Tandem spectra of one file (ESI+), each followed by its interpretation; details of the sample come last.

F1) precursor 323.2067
x 323.2060 | int 18 | id C15H31O7+ (precursor); x 309.2294 | int 19;
x 307.2135 | int 3; x 247.1549 | int 3;
x 193.1417 | int 6; x 190.1162 | int 3;
x 189.1120 | int 7 | id C9H17O4+; x 175.1335 | int 12 | id C9H19O3+;
x 132.0735 | int 3; x 131.0703 | int 100 | id C6H11O3+;
x 117.0907 | int 18 | id C6H13O2+; x 115.0747 | int 6 | id C6H11O2+;
x 103.0758 | int 7 | id C5H11O2+; x 99.0796 | int 4 | id C6H11O+
Best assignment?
C15H31O7+; most likely C15H30O7 as [M+H]+. No structure assigned. Retention 204 s.
Possible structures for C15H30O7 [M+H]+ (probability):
  CC(O)COC(C)COC(C)COC(C)COC(C)C(=O)O (in silico) 0.15
  CC(O)COC(C)COC(C)COC(C)COCCC(=O)O 0.03
  not listed 0.82

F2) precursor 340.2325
x 340.2338 | int 2 | id C15H34NO7+ (precursor); x 325.2152 | int 3;
x 324.2105 | int 17; x 323.2070 | int 100 | id C15H31O7+ loss of NH3;
x 247.1519 | int 6 | id C12H23O5+ loss of C3H11NO2; x 193.1460 | int 4;
x 190.1190 | int 2; x 189.1122 | int 17;
x 181.0502 | int 2; x 175.1364 | int 3;
x 132.0734 | int 4; x 131.0702 | int 88 | id C6H11O3+;
x 117.0905 | int 7 | id C6H13O2+; x 103.0750 | int 4
Annotation?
C15H34NO7+; most likely C15H30O7 as [M+NH4]+. No structure assigned. Retention 204 s.
Possible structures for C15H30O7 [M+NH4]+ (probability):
  CC(O)COC(C)COC(C)COC(C)COC(C)C(=O)O (in silico) 0.19
  not listed 0.81

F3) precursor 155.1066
x 155.1071 | int 100 | id C9H15O2+ (precursor); x 137.0956 | int 24 | id C9H13O+ loss of H2O;
x 127.1123 | int 7 | id C8H15O+ loss of CO; x 119.0855 | int 16 | id C9H11+ loss of 2 H2O;
x 113.0975 | int 4; x 113.0591 | int 8 | id C6H9O2+ loss of C3H6;
x 109.1000 | int 28 | id C8H13+ loss of CH2O2; x 101.0584 | int 3 | id C5H9O2+ loss of C4H6;
x 99.0810 | int 4 | id C6H11O+ loss of C3H4O; x 99.0431 | int 4 | id C5H7O2+ loss of C4H8;
x 96.0902 | int 4; x 95.0849 | int 41 | id C7H11+ loss of C2H4O2;
x 93.0697 | int 7 | id C7H9+ loss of C2H6O2; x 85.0276 | int 3 | id C4H5O2+ loss of C5H10
Identity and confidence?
C9H15O2+; most likely C9H14O2 as [M+H]+. No structure assigned. Retention 221 s.
Possible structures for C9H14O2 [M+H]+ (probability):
  5-pent-1-enyloxolan-2-one, CCCC=CC1CCC(=O)O1 0.14
  5-(3-methylbut-1-enyl)oxolan-2-one, CC(C)C=CC1CCC(=O)O1 0.04
  not listed 0.82

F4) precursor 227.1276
x 227.1278 | int 100 | id C12H19O4+ (precursor); x 209.1525 | int 2;
x 209.1170 | int 6 | id C12H17O3+ loss of H2O; x 181.1223 | int 8 | id C11H17O2+ loss of CH2O2;
x 173.0939 | int 1; x 164.1165 | int 2;
x 163.1114 | int 21 | id C11H15O+ loss of CH2O2 + H2O; x 145.1013 | int 4 | id C11H13+ loss of CH6O4;
x 135.1162 | int 10 | id C10H15+ loss of C2H4O4; x 121.0985 | int 3;
x 107.0847 | int 3 | id C8H11+; x 107.0488 | int 2 | id C7H7O+;
x 95.0845 | int 4 | id C7H11+; x 93.0688 | int 2 | id C7H9+
What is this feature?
Composition C12H19O4+; not identified further. Retention 228 s.

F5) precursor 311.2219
x 311.2213 | int 82 | id C18H31O4+ (precursor); x 309.2257 | int 68;
x 295.1934 | int 18; x 293.2092 | int 78 | id C18H29O3+ loss of H2O;
x 275.2000 | int 38 | id C18H27O2+ loss of 2 H2O; x 211.1697 | int 100 | id C13H23O2+;
x 209.1154 | int 20 | id C12H17O3+; x 193.1573 | int 26 | id C13H21O+;
x 189.1260 | int 19; x 175.1455 | int 21;
x 155.1049 | int 31; x 149.0939 | int 19;
x 127.1106 | int 17 | id C8H15O+; x 125.0948 | int 16 | id C8H13O+
Which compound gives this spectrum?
Composition C18H31O4+; not identified further. Retention 233 s.

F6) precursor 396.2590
x 396.2588 | int 31 | id C18H38NO8+ (precursor); x 381.2487 | int 37;
x 379.2336 | int 17 | id C18H35O8+ loss of NH3; x 305.1984 | int 3;
x 247.1539 | int 11 | id C12H23O5+; x 207.1208 | int 3;
x 191.1267 | int 5 | id C9H19O4+; x 189.1128 | int 32 | id C9H17O4+;
x 175.1344 | int 3; x 132.0739 | int 6;
x 131.0701 | int 100 | id C6H11O3+; x 117.0913 | int 3;
x 115.0755 | int 6 | id C6H11O2+; x 103.0754 | int 11 | id C5H11O2+
What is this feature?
C18H38NO8+; most likely C18H34O8 as [M+NH4]+. No structure assigned. Retention 237 s.

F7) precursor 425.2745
x 425.2744 | int 29 | id C20H41O9+ (precursor); x 309.2218 | int 3;
x 291.2131 | int 4; x 251.1531 | int 6;
x 233.1731 | int 10 | id C12H25O4+; x 233.1378 | int 13 | id C11H21O5+;
x 176.1368 | int 3; x 175.1323 | int 30 | id C9H19O3+;
x 175.0972 | int 24 | id C8H15O4+; x 135.0655 | int 3;
x 131.0682 | int 2; x 118.0581 | int 5;
x 117.0902 | int 38 | id C6H13O2+; x 117.0539 | int 100 | id C5H9O3+
Annotation?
C20H41O9+; most likely C20H40O9 as [M+H]+. No structure assigned. Retention 239 s.
Possible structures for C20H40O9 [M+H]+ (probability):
  CC(O)COC(C)COC(C)COC(C)COC(C)COC(C)COCC(=O)O (in silico) 0.14
  CC(CO)OCC(C)OCC(C)OCC(C)OCC(C)OCC(C)OCC(=O)O (in silico) 0.03
  not listed 0.83

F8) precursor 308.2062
x 308.2101 | int 7 | id C14H30NO6+ (precursor); x 292.1815 | int 6;
x 291.1796 | int 76 | id C14H27O6+ loss of NH3; x 233.1410 | int 2;
x 193.1061 | int 10 | id C8H17O5+; x 175.1353 | int 3;
x 175.0974 | int 8 | id C8H15O4+; x 158.1240 | int 10;
x 157.1218 | int 100 | id C9H17O2+; x 117.0924 | int 8;
x 117.0545 | int 10 | id C5H9O3+; x 115.0746 | int 4 | id C6H11O2+;
x 101.0959 | int 3; x 99.0799 | int 26 | id C6H11O+
What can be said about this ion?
C14H30NO6+; most likely C14H26O6 as [M+NH4]+. No structure assigned. Retention 241 s.

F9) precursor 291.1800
x 291.1805 | int 11 | id C14H27O6+ (precursor); x 245.1766 | int 5;
x 215.1683 | int 6; x 193.1083 | int 11 | id C8H17O5+ loss of C6H10O;
x 175.0935 | int 7; x 158.1267 | int 10;
x 157.1217 | int 100 | id C9H17O2+; x 127.0740 | int 6 | id C7H11O2+;
x 117.0901 | int 14 | id C6H13O2+; x 117.0551 | int 32 | id C5H9O3+;
x 115.0754 | int 12 | id C6H11O2+; x 101.0944 | int 9;
x 99.0806 | int 98 | id C6H11O+; x 81.0716 | int 8
Which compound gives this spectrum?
Composition C14H27O6+; not identified further. Retention 241 s.

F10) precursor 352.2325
x 352.2320 | int 26 | id C16H34NO7+ (precursor); x 336.2084 | int 11;
x 335.2056 | int 65 | id C16H31O7+ loss of NH3; x 237.1339 | int 8 | id C10H21O6+;
x 219.1234 | int 7 | id C10H19O5+; x 215.1631 | int 14 | id C12H23O3+;
x 179.0928 | int 4; x 175.1335 | int 5 | id C9H19O3+;
x 158.1257 | int 9; x 157.1222 | int 100 | id C9H17O2+;
x 115.0750 | int 5 | id C6H11O2+; x 103.0384 | int 11 | id C4H7O3+;
x 101.0955 | int 5 | id C6H13O+; x 99.0802 | int 28 | id C6H11O+
What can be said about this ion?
C16H34NO7+; most likely C16H30O7 as [M+NH4]+. No structure assigned. Retention 245 s.

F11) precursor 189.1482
x 189.1485 | int 23 | id C10H21O3+ (precursor); x 172.1514 | int 2;
x 171.1378 | int 34 | id C10H19O2+ loss of H2O; x 144.1112 | int 10;
x 143.1061 | int 99 | id C8H15O2+ loss of C2H6O; x 126.0992 | int 11;
x 125.0962 | int 100 | id C8H13O+ loss of C2H8O2; x 107.0863 | int 9 | id C8H11+ loss of C2H10O3;
x 102.0979 | int 2; x 101.0946 | int 3;
x 98.1029 | int 6; x 97.1007 | int 41 | id C7H13+ loss of C3H8O3;
x 83.0846 | int 7 | id C6H11+; x 79.0550 | int 2
Best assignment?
C10H21O3+; most likely C10H20O3 as [M+H]+. No structure assigned. Likely class: Fatty Acyls. Retention 245 s.
Possible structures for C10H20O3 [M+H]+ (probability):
  ethyl 8-hydroxyoctanoate, CCOC(=O)CCCCCCCO 0.44
  r-ethyl-3-hydroxyoctanoate, CCCCCC(O)CC(=O)OCC 0.03
  not listed 0.53

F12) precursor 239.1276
x 223.1291 | int 2; x 221.1193 | int 3;
x 193.1236 | int 1; x 181.1184 | int 1;
x 164.0760 | int 9; x 163.0746 | int 100 | id C10H11O2+ loss of C3H8O2;
x 153.0937 | int 1; x 145.0683 | int 1;
x 125.0930 | int 2; x 121.1013 | int 1;
x 108.0861 | int 1; x 106.0368 | int 3;
x 105.0744 | int 1; x 105.0332 | int 29 | id C7H5O+
What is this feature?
C13H19O4+; most likely C13H18O4 as [M+H]+. No structure assigned. Likely class: Benzene and substituted derivatives. Retention 246 s.
Possible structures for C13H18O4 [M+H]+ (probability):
  1-(2-hydroxypropoxy)propan-2-yl benzoate, CC(O)COCC(C)OC(=O)c1ccccc1 0.30
  3-(3-hydroxypropoxy)propyl benzoate, O=C(OCCCOCCCO)c1ccccc1 0.12
  2-(2-hydroxypropoxy)propyl benzoate, CC(O)COC(C)COC(=O)c1ccccc1 0.06
  1-(1-hydroxypropan-2-yloxy)propan-2-yl benzoate, CC(CO)OCC(C)OC(=O)c1ccccc1 0.06
  2-(1-hydroxypropan-2-yloxy)propyl benzoate, CC(CO)OC(C)COC(=O)c1ccccc1 0.03
  not listed 0.43

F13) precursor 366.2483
x 366.2479 | int 20 | id C17H36NO7+ (precursor); x 350.2273 | int 11;
x 349.2226 | int 69 | id C17H33O7+ loss of NH3; x 251.1474 | int 8 | id C11H23O6+;
x 233.1366 | int 6 | id C11H21O5+; x 215.1649 | int 18 | id C12H23O3+;
x 175.0978 | int 8; x 158.1257 | int 9;
x 157.1223 | int 100 | id C9H17O2+; x 117.0915 | int 7 | id C6H13O2+;
x 117.0547 | int 19 | id C5H9O3+; x 115.0757 | int 13 | id C6H11O2+;
x 101.0947 | int 6; x 99.0800 | int 27 | id C6H11O+
Best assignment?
C17H36NO7+; most likely C17H32O7 as [M+NH4]+. No structure assigned. Retention 268 s.

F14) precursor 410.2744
x 410.2755 | int 68 | id C19H40NO8+ (precursor); x 394.2537 | int 8;
x 393.2488 | int 45 | id C19H37O8+ loss of NH3; x 237.1317 | int 12 | id C10H21O6+;
x 219.1217 | int 9 | id C10H19O5+; x 216.1693 | int 6;
x 215.1635 | int 25 | id C12H23O3+; x 175.1333 | int 11 | id C9H19O3+;
x 158.1254 | int 10; x 157.1221 | int 100 | id C9H17O2+;
x 115.0753 | int 8 | id C6H11O2+; x 103.0383 | int 10 | id C4H7O3+;
x 101.0957 | int 7 | id C6H13O+; x 99.0799 | int 26 | id C6H11O+
Identity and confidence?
C19H40NO8+; most likely C19H36O8 as [M+NH4]+. No structure assigned. Likely class: Carboxylic acids and derivatives. Retention 271 s.

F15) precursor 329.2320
x 312.2253 | int 12; x 311.2218 | int 62 | id C18H31O4+ loss of H2O;
x 294.2139 | int 17; x 293.2112 | int 100 | id C18H29O3+ loss of 2 H2O;
x 275.2012 | int 12 | id C18H27O2+ loss of 3 H2O; x 211.1336 | int 46 | id C12H19O3+;
x 195.1380 | int 12 | id C12H19O2+; x 193.1201 | int 12;
x 189.1123 | int 11 | id C9H17O4+; x 173.1158 | int 15 | id C9H17O3+;
x 163.1105 | int 8 | id C11H15O+; x 157.1219 | int 41 | id C9H17O2+;
x 139.1103 | int 13; x 125.0966 | int 8 | id C8H13O+
What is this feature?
C18H33O5+; most likely C18H32O5 as [M+H]+. No structure assigned. Retention 274 s.

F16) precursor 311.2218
x 311.2213 | int 59 | id C18H31O4+ (precursor); x 295.2233 | int 8;
x 294.2165 | int 11; x 293.2112 | int 100 | id C18H29O3+ loss of H2O;
x 275.1995 | int 26 | id C18H27O2+ loss of 2 H2O; x 271.1511 | int 8;
x 257.1901 | int 6 | id C18H25O+ loss of 3 H2O; x 177.1256 | int 8;
x 159.1158 | int 5 | id C12H15+; x 155.1054 | int 5 | id C9H15O2+;
x 149.0984 | int 5; x 125.0983 | int 7;
x 109.1018 | int 6 | id C8H13+; x 95.0487 | int 8 | id C6H7O+
Identity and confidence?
Composition C18H31O4+; not identified further. Co-elutes with F15, which gives this ion as a fragment: possibly formed in the source. Retention 275 s.

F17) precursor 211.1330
x 211.1326 | int 100 | id C12H19O3+ (precursor); x 194.1278 | int 4;
x 193.1213 | int 34 | id C12H17O2+ loss of H2O; x 176.1127 | int 2;
x 175.1107 | int 4 | id C12H15O+ loss of 2 H2O; x 149.0605 | int 16 | id C9H9O2+ loss of C3H10O;
x 147.1163 | int 5 | id C11H15+ loss of CH2O2 + H2O; x 142.0743 | int 2;
x 121.1002 | int 4 | id C9H13+ loss of C3H6O3; x 119.0838 | int 3;
x 107.0852 | int 2 | id C8H11+; x 105.0331 | int 7 | id C7H5O+;
x 95.0482 | int 5 | id C6H7O+; x 81.0340 | int 5 | id C5H5O+
Which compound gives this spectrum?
Composition C12H19O3+; not identified further. Retention 277 s.

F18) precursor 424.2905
x 424.2898 | int 54 | id C20H42NO8+ (precursor); x 408.2663 | int 9;
x 407.2643 | int 60 | id C20H39O8+ loss of NH3; x 291.1816 | int 7 | id C14H27O6+;
x 251.1480 | int 12 | id C11H23O6+; x 233.1750 | int 5 | id C12H25O4+;
x 233.1359 | int 5; x 215.1645 | int 30 | id C12H23O3+;
x 175.1330 | int 9 | id C9H19O3+; x 158.1259 | int 12;
x 157.1216 | int 100 | id C9H17O2+; x 117.0537 | int 7 | id C5H9O3+;
x 115.0759 | int 5 | id C6H11O2+; x 99.0800 | int 19 | id C6H11O+
What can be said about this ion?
C20H42NO8+; most likely C20H38O8 as [M+NH4]+. No structure assigned. Retention 294 s.

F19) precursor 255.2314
x 255.2331 | int 40 | id C16H31O2+ (precursor); x 237.2220 | int 100 | id C16H29O+ loss of H2O;
x 220.2132 | int 19; x 219.2110 | int 99 | id C16H27+ loss of 2 H2O;
x 185.1542 | int 18 | id C11H21O2+ loss of C5H10; x 171.1355 | int 21;
x 163.0735 | int 20; x 149.1333 | int 32;
x 139.1101 | int 25; x 125.0980 | int 25;
x 123.1167 | int 20 | id C9H15+; x 121.1010 | int 30 | id C9H13+;
x 107.0850 | int 26 | id C8H11+; x 97.1007 | int 23 | id C7H13+
Identity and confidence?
Composition C16H31O2+; not identified further. Likely class: Lactones. Retention 359 s.
Possible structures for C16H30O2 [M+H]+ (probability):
  5-hexadecanolide, CCCCCCCCCCCC1CCCC(=O)O1 0.10
  5-Dodecyldihydro-2(3H)-furanone, CCCCCCCCCCCCC1CCC(=O)O1 0.03
  not listed 0.87

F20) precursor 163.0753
x 163.0750 | int 100 | id C10H11O2+ (precursor); x 145.0685 | int 1;
x 117.0862 | int 1; x 106.9252 | int 1;
x 106.0380 | int 5; x 105.0335 | int 45 | id C7H5O+ loss of C3H6O;
x 91.0510 | int 1
What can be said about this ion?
Composition C10H11O2+; not identified further. Retention 378 s.
Possible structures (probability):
  Allyl benzoate, C=CCOC(=O)c1ccccc1 as [M+H]+ 0.24
  Benzoylacetone, CC(=O)CC(=O)c1ccccc1 as [M+H]+ 0.11
  3-hydroxypropyl benzoate, O=C(OCCCO)c1ccccc1 as [M+H-H2O]+ 0.06
  not listed 0.59

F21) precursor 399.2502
x 399.2509 | int 90 | id C18H40O7P+ (precursor); x 301.1623 | int 2;
x 300.1639 | int 16; x 299.1625 | int 100 | id C12H28O6P+;
x 296.2910 | int 3; x 225.0961 | int 2;
x 200.0760 | int 5; x 199.0730 | int 58 | id C6H16O5P+;
x 163.0731 | int 2; x 145.1204 | int 2;
x 143.0107 | int 4 | id C2H8O5P+; x 125.0008 | int 2 | id C2H6O4P+;
x 101.0959 | int 8 | id C6H13O+; x 98.9877 | int 3
Which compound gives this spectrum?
[M+H]+ of Tri(butoxyethyl)phosphate (C18H39O7P); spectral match. CCCCOCCOP(=O)(OCCOCCCC)OCCOCCCC Could also be CCCCOC(C)OP(=O)(OC(C)OCCCC)OC(C)OCCCC. (Organic acids and derivatives / Organic phosphoric acids and derivatives). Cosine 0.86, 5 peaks. Retention 380 s.

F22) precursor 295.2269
x 295.2241 | int 11 | id C18H31O3+ (precursor); x 279.2284 | int 5;
x 278.2200 | int 14; x 277.2168 | int 100 | id C18H29O2+ loss of H2O;
x 249.2205 | int 5 | id C17H29O+ loss of CH2O2; x 231.2108 | int 4 | id C17H27+ loss of CH2O2 + H2O;
x 179.1434 | int 14 | id C12H19O+; x 165.1254 | int 5;
x 161.1318 | int 7 | id C12H17+; x 151.1128 | int 15 | id C10H15O+;
x 135.1195 | int 4; x 109.1027 | int 6;
x 95.0498 | int 6 | id C6H7O+; x 93.0688 | int 5 | id C7H9+
What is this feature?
C18H31O3+; most likely C18H30O3 as [M+H]+. No structure assigned. Retention 382 s.

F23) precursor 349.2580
x 349.2576 | int 10 | id C18H37O6+ (precursor); x 292.2136 | int 4;
x 291.2162 | int 8 | id C15H31O5+ loss of C3H6O; x 251.1859 | int 5 | id C12H27O5+ loss of C6H10O;
x 234.1807 | int 5; x 233.1746 | int 25 | id C12H25O4+;
x 176.1343 | int 13; x 175.1333 | int 50 | id C9H19O3+;
x 157.1217 | int 17 | id C9H17O2+; x 118.0942 | int 9;
x 117.0902 | int 100 | id C6H13O2+; x 115.0752 | int 22 | id C6H11O2+;
x 99.0795 | int 23 | id C6H11O+; x 81.0704 | int 4 | id C6H9+
What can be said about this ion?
Composition C18H37O6+; not identified further. Retention 403 s.

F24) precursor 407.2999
x 407.3026 | int 4 | id C21H43O7+ (precursor); x 349.2616 | int 5;
x 291.2155 | int 8 | id C15H31O5+; x 234.1785 | int 4;
x 233.1743 | int 28 | id C12H25O4+; x 176.1351 | int 6;
x 175.1324 | int 51 | id C9H19O3+; x 158.1248 | int 4;
x 157.1226 | int 28 | id C9H17O2+; x 118.0941 | int 7;
x 117.0907 | int 100 | id C6H13O2+; x 115.0749 | int 21 | id C6H11O2+;
x 101.0959 | int 6 | id C6H13O+; x 99.0806 | int 30 | id C6H11O+
Best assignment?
Composition C21H43O7+; not identified further. Retention 433 s.
Possible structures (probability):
  PPG (7), CC(O)COC(C)COC(C)COC(C)COC(C)COC(C)COC(C)CO as [M+H-H2O]+ 0.07
  C=CCOCC(C)OCC(C)OCC(C)OCC(C)OCC(C)OCC(C)O as [M+H]+ 0.03
  not listed 0.90

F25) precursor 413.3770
x 413.3760 | int 100 | id C29H49O+ (precursor); x 396.3731 | int 10 | id C29H48+•;
x 395.3643 | int 44 | id C29H47+ loss of H2O; x 297.2568 | int 4 | id C22H33+;
x 255.2164 | int 4; x 245.1957 | int 3;
x 227.1757 | int 3; x 221.2286 | int 4;
x 213.1650 | int 5 | id C16H21+; x 177.1335 | int 4;
x 173.1315 | int 7 | id C13H17+; x 161.1331 | int 4 | id C12H17+;
x 159.1185 | int 7; x 111.1138 | int 4
What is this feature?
Composition C29H49O+; not identified further. Retention 492 s.
Possible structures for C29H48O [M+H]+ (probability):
  C=CCC(C)CCCC(C)C1CCC2C3=C(CCC21C)C1(C)CCC(O)CC1CC3 0.10
  CC(C)CCCC(C)C1CCC2C3=CC=C4CCC(O)CCC4(C)C(CCC21C)C3 0.04
  not listed 0.86

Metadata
MS platform: maXis
Run type: blank
Data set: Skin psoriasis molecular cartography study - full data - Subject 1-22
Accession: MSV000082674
